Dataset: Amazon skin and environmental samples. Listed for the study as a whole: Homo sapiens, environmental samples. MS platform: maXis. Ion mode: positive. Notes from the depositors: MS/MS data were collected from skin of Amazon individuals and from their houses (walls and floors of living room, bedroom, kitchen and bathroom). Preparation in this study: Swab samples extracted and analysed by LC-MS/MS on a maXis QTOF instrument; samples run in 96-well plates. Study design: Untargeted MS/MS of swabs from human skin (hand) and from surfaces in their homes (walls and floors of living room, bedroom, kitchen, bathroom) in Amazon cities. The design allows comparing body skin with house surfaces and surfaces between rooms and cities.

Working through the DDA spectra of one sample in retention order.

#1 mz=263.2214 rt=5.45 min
+++ (> 50 %): m/z 151.0957 [C6H15O4+], 89.0601
++ (10–50 %): m/z 263.2204 [precursor], 201.1843 [C12H25O2+], 133.0854, 113.1310
+ (≤ 10 %): m/z 232.1119, 228.1371, 223.2094, 158.1605, 152.1029, 123.1205, 123.0470, 121.0856, 111.1188, 107.0713 [C4H11O3+], 103.0795, 93.0752
Ion C14H31O4+, likely [M+H]+ of C14H30O4; structure open. Class: Organooxygen compounds. Confidence 0.95.
Ranked candidates for C14H30O4 [M+H]+: 2-[2-(2-octoxyethoxy)ethoxy]ethanol, CCCCCCCCOCCOCCOCCO 50% | 2-[2-[2-(2-ethylhexoxy)ethoxy]ethoxy]ethanol, CCCCC(CC)COCCOCCOCCO 4% | none of these 46%

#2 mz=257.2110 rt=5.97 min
+++ (> 50 %): m/z 257.2116 [precursor], 239.2023, 221.1897 [C15H25O+], 211.2055 [C14H27O+], 95.0847 [C7H11+]
++ (10–50 %): m/z 203.1786 [C15H23+], 193.1951 [C14H25+], 179.1047, 151.1502, 147.1178, 142.1283, 141.1268 [C9H17O+], 137.1321 [C10H17+], 123.1163 [C9H15+], 109.1009 [C8H13+], 105.0669, 93.0674, 81.0694 [C6H9+]
Composition C15H29O3+; not identified further. Confidence 0.98.

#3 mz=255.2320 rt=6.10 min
+++ (> 50 %): m/z 237.2207 [C16H29O+]
++ (10–50 %): m/z 255.2305 [precursor], 219.2109 [C16H27+], 195.1744 [C13H23O+], 163.1481, 157.1231 [C9H17O2+], 149.1315, 143.1069 [C8H15O2+], 137.1320 [C10H17+], 135.1167 [C10H15+], 129.0883, 125.0981, 121.1000, 111.1187, 109.1015 [C8H13+], 95.0869, 85.0999, 83.0854 [C6H11+]
Composition C16H31O2+; not identified further. Confidence 1.00.

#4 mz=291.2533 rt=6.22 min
+++ (> 50 %): m/z 291.2535 [precursor], 151.0970 [C6H15O4+], 89.0595
++ (10–50 %): m/z 133.0864
+ (≤ 10 %): m/z 229.2180, 185.1902 [C12H25O+], 152.0994, 141.1646 [C10H21+], 134.0871, 107.0716, 99.1178 [C7H15+], 85.1011 [C6H13+]
Ion C16H35O4+, likely [M+H]+ of C16H34O4; structure open. Class: Organooxygen compounds. Confidence 0.94.
Ranked candidates for C16H34O4 [M+H]+: 2-[2-(2-decoxyethoxy)ethoxy]ethanol, CCCCCCCCCCOCCOCCOCCO 30% | 2-[2-[2-(8-methylnonoxy)ethoxy]ethoxy]ethanol, CC(C)CCCCCCCOCCOCCOCCO 16% | 2-[2-[2-(7-methylnonoxy)ethoxy]ethoxy]ethanol, CCC(C)CCCCCCOCCOCCOCCO 6% | 2-[2-[2-(3-methylnonoxy)ethoxy]ethoxy]ethanol, CCCCCCC(C)CCOCCOCCOCCO 6% | none of these 42%

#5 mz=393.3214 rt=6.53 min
+++ (> 50 %): m/z 239.1493 [C10H23O6+]
++ (10–50 %): m/z 240.1538, 133.0849, 89.0599
+ (≤ 10 %): m/z 393.3181 [precursor], 379.3079, 241.1574, 195.1223 [C8H19O5+], 177.1123, 151.0983, 149.0231, 134.0879
Ion C21H45O6+, likely [M+H]+ of C21H44O6; structure open. Class: Organooxygen compounds. Confidence 0.95.
Ranked candidates for C21H44O6 [M+H]+: 2-[2-[2-[2-(2-undecoxyethoxy)ethoxy]ethoxy]ethoxy]ethanol, CCCCCCCCCCCOCCOCCOCCOCCOCCO 18% | CCCCCCCCCC(C)OCCOCCOCCOCCOCCO 12% | none of these 70%

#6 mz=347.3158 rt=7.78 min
+++ (> 50 %): m/z 151.0960 [C6H15O4+], 89.0603
++ (10–50 %): m/z 347.3146 [precursor], 133.0853
+ (≤ 10 %): m/z 329.2550, 301.2840, 275.2728 [C20H35+], 203.1772, 198.2288, 197.2264 [C14H29+], 165.0989, 147.1227, 134.0913, 127.1470, 123.1176 [C9H15+], 113.1332 [C8H17+], 101.0709, 85.1009 [C6H13+]
Ion C20H43O4+, likely [M+H]+ of C20H42O4; structure open. Class: Organooxygen compounds. Confidence 0.94.
Ranked candidates for C20H42O4 [M+H]+: 2-[2-(2-tetradecoxyethoxy)ethoxy]ethanol, CCCCCCCCCCCCCCOCCOCCOCCO 38% | 1-[2-[2-(2-hexoxyethoxy)ethoxy]ethoxy]octane, CCCCCCCCOCCOCCOCCOCCCCCC 4% | 2-[2-(2-tetradecan-7-yloxyethoxy)ethoxy]ethanol, CCCCCCCC(CCCCCC)OCCOCCOCCO 3% | none of these 55%

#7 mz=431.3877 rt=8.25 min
+++ (> 50 %): m/z 414.3852 [C29H50O+•], 413.3785 [C29H49O+]
++ (10–50 %): m/z 431.3836 [precursor], 415.3884, 396.3728 [C29H48+•], 395.3670 [C29H47+], 201.1666, 177.1250, 175.1472 [C13H19+], 159.1174 [C12H15+]
+ (≤ 10 %): m/z 429.3769, 429.3460, 415.3138, 175.1036, 161.1324 [C12H17+], 123.0800 [C8H11O+], 121.1019 [C9H13+], 105.0682
Composition C29H51O2+; not identified further. Confidence 0.98.

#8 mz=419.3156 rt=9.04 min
+++ (> 50 %): m/z 217.1582 [C15H21O+], 149.0239 [C8H5O3+], 127.1484 [C9H19+]
++ (10–50 %): m/z 403.3347, 399.3610, 293.1749 [C17H25O4+], 275.1643 [C17H23O3+], 175.1503, 174.1375, 167.0346 [C8H7O4+], 159.1155, 151.0995, 150.0282, 128.1533, 86.1046, 85.1012 [C6H13+]
+ (≤ 10 %): m/z 91.0570, 89.0610
Composition C26H43O4+; not identified further. Class: Benzene and substituted derivatives. Confidence 0.97.
Ranked candidates for C26H42O4 [M+H]+: Diisononyl phthalate, CC(C)CCCCCCOC(=O)c1ccccc1C(=O)OCCCCCCC(C)C 9% | Octyl decyl phthalate, CCCCCCCCCCOC(=O)c1ccccc1C(=O)OCCCCCCCC 5% | none of these 86%

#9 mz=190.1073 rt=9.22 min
+++ (> 50 %): m/z 190.1062 [precursor], 130.0859 [C6H12NO2+]
++ (10–50 %): m/z 173.0919, 172.0916, 162.1290, 151.0845, 149.0801 [C6H13O4+], 88.0780, 87.0444 [C4H7O2+]
+ (≤ 10 %): m/z 173.0631, 131.9668, 122.9633, 106.1397
Composition C8H16NO4+; not identified further. Confidence 0.98.
